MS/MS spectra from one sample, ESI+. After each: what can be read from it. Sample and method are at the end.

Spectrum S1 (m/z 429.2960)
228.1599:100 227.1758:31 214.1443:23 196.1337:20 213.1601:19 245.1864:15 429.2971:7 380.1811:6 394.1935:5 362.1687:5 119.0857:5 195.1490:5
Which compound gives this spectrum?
Fragment formulas: 245.1864 C12H25N2O3+, 228.1599 C12H22NO3+, 227.1758 C12H23N2O2+, 214.1443 C11H20NO3+, 213.1601 C11H21N2O2+, 196.1337 C11H18NO2+. Likely formula C22H40N2O6 ([M+H]+, ion C22H41N2O6+). Likely class: Fatty Acyls. (p = 0.97). RT 496 s.
Candidates for C22H40N2O6 [M+H]+, with the chance of each: O=C(O)CCCCCCCCC(=O)NCCNC(=O)CCCCCCCCC(=O)O, p=0.18; COC(=O)CCCCCCCC(=O)NCCNC(=O)CCCCCCCC(=O)OC (in silico), p=0.06; not listed, p=0.76

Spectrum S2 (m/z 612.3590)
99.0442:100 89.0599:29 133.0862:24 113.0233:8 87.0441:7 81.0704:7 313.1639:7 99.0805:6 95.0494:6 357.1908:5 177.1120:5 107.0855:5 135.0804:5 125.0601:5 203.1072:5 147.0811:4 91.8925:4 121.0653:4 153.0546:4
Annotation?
Peaks explained: 99.0442 C5H7O2+, 89.0599 C4H9O2+. Likely formula C28H50O13 ([M+NH4]+, ion C28H54NO13+). (p = 0.93). RT 497 s.

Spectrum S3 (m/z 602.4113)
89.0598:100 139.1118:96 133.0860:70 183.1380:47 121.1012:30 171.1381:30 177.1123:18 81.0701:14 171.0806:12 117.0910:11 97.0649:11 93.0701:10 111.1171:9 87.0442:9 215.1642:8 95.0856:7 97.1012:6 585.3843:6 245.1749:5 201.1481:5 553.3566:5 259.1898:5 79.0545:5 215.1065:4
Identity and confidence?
Likely formula C28H56O12 ([M+NH4]+, ion C28H60NO12+). Likely class: Fatty Acyls. (p = 0.99). RT 497 s.

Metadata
Source given for the study: Ocean Environmental Samples
Mass spectrometer: Q Exactive
Study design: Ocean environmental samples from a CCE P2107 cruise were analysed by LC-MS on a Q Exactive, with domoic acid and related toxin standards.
Setting: ocean, CCE P2107 cruise
Method: Q Exactive
Project: 220420 CCEP2107JA EnvMetabOrbi
MassIVE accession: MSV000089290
